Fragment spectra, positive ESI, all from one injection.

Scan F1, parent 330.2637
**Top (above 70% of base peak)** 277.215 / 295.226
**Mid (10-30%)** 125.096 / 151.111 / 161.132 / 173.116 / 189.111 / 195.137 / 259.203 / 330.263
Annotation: Precursor ion composition C18H36NO4+; no structure assigned. RT 0.5 min.

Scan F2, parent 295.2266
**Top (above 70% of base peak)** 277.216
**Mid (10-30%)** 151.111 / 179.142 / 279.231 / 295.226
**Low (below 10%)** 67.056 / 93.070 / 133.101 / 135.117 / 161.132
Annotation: Ion C18H31O3+, likely [M+H]+ of C18H30O3; structure open. Confidence 0.99. RT 0.7 min.

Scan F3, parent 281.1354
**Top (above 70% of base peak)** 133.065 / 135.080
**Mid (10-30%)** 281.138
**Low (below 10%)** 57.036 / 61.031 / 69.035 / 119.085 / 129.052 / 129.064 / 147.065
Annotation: Ion formula C15H21O5+; adduct and structure open. Confidence 0.99. RT 0.8 min.

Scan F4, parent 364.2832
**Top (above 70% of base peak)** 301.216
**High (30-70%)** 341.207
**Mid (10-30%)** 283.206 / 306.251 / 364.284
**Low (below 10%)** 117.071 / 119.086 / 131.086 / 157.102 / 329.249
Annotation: Ion formula C22H38NO3+; adduct and structure open. Confidence 0.94. RT 0.9 min.

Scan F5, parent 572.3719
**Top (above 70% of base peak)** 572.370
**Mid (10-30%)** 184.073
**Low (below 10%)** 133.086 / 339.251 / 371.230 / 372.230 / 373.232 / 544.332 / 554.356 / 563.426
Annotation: [M+H]+ of LPC 22:4, C30H54NO7P (rule-based lipid annotation). Double-bond position and branching are not determined. RT 1.9 min.

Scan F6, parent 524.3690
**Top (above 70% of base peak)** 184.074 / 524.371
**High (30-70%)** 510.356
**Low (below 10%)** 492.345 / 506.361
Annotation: Ion formula C26H55NO7P+; adduct and structure open. Class: Glycerophospholipids. Confidence 1.00. RT 2.2 min.

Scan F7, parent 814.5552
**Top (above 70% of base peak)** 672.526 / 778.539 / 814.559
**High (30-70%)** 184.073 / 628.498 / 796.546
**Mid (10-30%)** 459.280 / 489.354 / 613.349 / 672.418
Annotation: Lipid PS 36:0 (C42H82NO10P, [M+Na]+); chains and positions are not fixed. Confidence 0.99. RT 2.3 min.

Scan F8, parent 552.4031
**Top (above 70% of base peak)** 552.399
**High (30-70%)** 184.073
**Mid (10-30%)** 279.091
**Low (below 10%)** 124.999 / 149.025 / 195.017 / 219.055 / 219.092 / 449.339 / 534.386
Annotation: Ion formula C28H59NO7P+; adduct and structure open. Class: Glycerophospholipids. Confidence 0.96. RT 3.5 min.

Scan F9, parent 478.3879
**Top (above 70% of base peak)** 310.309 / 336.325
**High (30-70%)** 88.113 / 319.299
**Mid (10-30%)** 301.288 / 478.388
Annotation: Ion formula C29H52NO4+; adduct and structure open. Confidence 1.00. RT 3.9 min.

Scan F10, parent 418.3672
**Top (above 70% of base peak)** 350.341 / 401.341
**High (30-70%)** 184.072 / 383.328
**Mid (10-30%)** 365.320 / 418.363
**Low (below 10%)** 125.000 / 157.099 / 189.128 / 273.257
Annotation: Precursor ion composition C27H48NO2+; no structure assigned. RT 4.2 min.

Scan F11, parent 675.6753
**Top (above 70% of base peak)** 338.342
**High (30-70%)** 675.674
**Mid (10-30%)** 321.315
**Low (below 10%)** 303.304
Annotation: Ion formula C44H87N2O2+; adduct and structure open. Class: Fatty Acyls. Confidence 0.98. RT 4.5 min.

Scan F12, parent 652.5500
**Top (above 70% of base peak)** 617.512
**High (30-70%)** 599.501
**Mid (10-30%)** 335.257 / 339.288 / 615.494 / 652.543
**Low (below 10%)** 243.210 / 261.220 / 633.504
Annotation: Ion formula C39H74NO6+; adduct and structure open. Class: Glycerolipids. Confidence 0.99. RT 6.1 min.

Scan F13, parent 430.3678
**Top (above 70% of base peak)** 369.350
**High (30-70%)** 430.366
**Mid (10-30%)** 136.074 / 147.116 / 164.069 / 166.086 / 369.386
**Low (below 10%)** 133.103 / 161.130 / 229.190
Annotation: Ion formula C28H48NO2+; adduct and structure open. Confidence 0.91. RT 6.3 min.

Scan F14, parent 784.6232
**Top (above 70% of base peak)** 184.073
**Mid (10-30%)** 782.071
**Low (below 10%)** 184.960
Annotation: Formula only (level 4): ion C45H87NO7P+; adduct uncertain. RT 6.6 min.

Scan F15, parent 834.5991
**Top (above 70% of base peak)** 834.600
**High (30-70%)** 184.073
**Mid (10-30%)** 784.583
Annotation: Fragments are those of a phosphatidylcholine. Mass fits PC 40:6, C48H84NO8P, as [M+H]+. RT 6.6 min.

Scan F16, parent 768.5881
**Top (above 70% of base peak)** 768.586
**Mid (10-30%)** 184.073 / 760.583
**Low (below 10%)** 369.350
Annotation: Lipid: PC O-36:4 (C44H82NO7P, [M+H]+). RT 6.9 min.

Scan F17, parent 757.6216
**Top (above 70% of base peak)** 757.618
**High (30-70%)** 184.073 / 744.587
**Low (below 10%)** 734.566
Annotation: sphingomyelin; SM 38:2;O2; C43H85N2O6P; [M+H]+. RT 6.9 min.

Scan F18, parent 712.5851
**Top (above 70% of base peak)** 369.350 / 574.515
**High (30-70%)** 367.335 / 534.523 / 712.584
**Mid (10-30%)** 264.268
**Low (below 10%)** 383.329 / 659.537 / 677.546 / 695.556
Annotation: Best ion formula, uncertain: C45H78NO5+. Confidence 0.82. RT 7.2 min.

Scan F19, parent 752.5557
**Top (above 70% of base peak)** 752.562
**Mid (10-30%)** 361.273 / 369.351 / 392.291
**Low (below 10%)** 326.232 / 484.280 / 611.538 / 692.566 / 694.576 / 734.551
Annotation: Lipid PE O-38:5 (C43H78NO7P, [M+H]+); chains and positions are not fixed. Confidence 0.92. RT 7.4 min.

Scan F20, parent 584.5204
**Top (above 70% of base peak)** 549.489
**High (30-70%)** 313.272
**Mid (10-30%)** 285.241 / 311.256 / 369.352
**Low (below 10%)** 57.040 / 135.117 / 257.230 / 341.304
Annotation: Fragments are those of a diacylglycerol. Mass fits DG 32:1, C35H66O5, as [M+NH4]+. RT 7.6 min.

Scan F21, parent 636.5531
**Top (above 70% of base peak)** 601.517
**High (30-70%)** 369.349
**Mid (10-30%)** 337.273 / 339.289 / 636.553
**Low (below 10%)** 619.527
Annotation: Ion formula C39H74NO5+; adduct and structure open. Class: Glycerolipids. Confidence 1.00. RT 7.8 min.

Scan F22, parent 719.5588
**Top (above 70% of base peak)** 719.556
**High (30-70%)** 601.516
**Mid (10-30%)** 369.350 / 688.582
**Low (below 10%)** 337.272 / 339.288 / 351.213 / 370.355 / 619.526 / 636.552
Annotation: Ion formula C47H75O5+; adduct and structure open. Another ion of the same compound would help confirm this. Confidence 0.90. RT 7.8 min.

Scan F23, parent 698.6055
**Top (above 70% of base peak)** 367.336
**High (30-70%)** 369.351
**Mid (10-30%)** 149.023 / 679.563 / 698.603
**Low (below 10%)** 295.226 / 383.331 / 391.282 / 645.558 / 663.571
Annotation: Lipid CE 18:2;O2 (C45H76O4, [M+NH4]+); chains and positions are not fixed. Confidence 0.90. RT 7.9 min.

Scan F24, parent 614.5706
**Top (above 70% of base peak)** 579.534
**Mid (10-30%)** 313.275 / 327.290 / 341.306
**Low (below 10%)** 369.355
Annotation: Lipid: DG 34:0 (C37H72O5, [M+NH4]+). RT 8.4 min.

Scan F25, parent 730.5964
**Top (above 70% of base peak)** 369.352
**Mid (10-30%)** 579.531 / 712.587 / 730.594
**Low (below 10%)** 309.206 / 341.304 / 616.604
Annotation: Best ion formula, uncertain: C45H80NO6+. Confidence 0.65. RT 8.4 min.

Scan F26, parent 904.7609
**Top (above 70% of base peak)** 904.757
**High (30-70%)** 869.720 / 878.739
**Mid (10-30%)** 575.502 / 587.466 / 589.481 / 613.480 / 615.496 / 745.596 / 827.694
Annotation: Ion formula C55H102NO8+; adduct and structure open. Class: Glycerolipids. Confidence 0.98. RT 8.5 min.

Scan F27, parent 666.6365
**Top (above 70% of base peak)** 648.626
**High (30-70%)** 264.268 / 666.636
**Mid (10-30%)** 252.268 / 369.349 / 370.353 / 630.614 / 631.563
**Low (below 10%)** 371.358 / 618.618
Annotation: Lipid Cer 42:1;O3 (C42H83NO4, [M+H]+); chains and positions are not fixed. Confidence 0.96. RT 8.7 min.

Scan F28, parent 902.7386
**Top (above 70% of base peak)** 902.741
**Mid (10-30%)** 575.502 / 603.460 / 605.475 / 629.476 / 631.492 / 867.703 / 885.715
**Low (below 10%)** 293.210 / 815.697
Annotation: Ion formula C55H100NO8+; adduct and structure open. Class: Glycerolipids. Confidence 0.99. RT 8.7 min.

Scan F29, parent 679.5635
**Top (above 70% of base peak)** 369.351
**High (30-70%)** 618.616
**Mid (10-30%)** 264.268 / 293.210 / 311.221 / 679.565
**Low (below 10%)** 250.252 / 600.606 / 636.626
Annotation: Ion formula C45H75O4+; adduct and structure open. Class: Steroids and steroid derivatives. Confidence 0.95. RT 8.7 min.

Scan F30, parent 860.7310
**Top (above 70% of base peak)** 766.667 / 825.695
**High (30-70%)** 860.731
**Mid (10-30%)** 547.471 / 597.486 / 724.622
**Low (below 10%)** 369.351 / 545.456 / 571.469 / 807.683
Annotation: Ion formula C53H98NO7+; adduct and structure open. Class: Glycerolipids. Confidence 0.95. RT 8.8 min.

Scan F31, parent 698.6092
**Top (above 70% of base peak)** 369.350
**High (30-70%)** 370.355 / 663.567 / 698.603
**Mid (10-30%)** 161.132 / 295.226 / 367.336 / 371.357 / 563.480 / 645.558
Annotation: Ion C45H80NO4+, likely [M+NH4]+ of C45H76O4; structure open. Class: Steroids and steroid derivatives. Confidence 0.91. RT 8.8 min.

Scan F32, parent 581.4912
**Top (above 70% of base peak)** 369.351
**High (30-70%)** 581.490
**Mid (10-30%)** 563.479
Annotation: Best formula C39H64O3 as [M+H]+; not identified further. RT 8.9 min.

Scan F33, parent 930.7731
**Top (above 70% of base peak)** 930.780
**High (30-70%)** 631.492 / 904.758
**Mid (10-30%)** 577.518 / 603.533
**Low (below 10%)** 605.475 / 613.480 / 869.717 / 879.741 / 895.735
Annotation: Ion formula C57H104NO8+; adduct and structure open. Class: Glycerolipids. Confidence 0.98. RT 9.1 min.

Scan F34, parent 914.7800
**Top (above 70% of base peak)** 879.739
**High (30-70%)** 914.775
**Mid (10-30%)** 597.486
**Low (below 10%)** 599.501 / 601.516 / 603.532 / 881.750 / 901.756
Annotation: Ion C57H104NO7+, likely [M+NH4]+ of C57H100O7; structure open. Class: Glycerolipids. Confidence 0.97. RT 9.2 min.

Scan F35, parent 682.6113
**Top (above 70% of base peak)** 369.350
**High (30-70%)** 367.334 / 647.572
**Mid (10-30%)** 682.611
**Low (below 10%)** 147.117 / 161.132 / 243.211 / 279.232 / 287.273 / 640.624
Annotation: Ion formula C45H80NO3+; adduct and structure open. Class: Steroids and steroid derivatives. Confidence 1.00. RT 9.3 min.

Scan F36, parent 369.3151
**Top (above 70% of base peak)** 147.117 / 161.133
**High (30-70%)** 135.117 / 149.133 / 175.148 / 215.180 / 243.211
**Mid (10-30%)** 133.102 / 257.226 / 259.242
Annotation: Ion formula C26H41O+; adduct and structure open. Confidence 0.99. RT 9.4 min.

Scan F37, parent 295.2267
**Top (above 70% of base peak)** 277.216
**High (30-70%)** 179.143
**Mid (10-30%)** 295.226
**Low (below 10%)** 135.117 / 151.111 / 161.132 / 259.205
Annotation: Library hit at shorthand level: FA 18:3;O | C18H30O3 | [M+H]+. Belongs to fatty acid. RT 9.5 min.

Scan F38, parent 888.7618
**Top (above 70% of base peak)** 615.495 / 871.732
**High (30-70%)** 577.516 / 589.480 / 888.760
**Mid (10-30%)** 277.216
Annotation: Ion C55H102NO7+, likely [M+NH4]+ of C55H98O7; structure open. Class: Glycerolipids. Confidence 0.99. RT 9.5 min.

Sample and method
Source: Homo sapiens
Run details: material: plasma
Title: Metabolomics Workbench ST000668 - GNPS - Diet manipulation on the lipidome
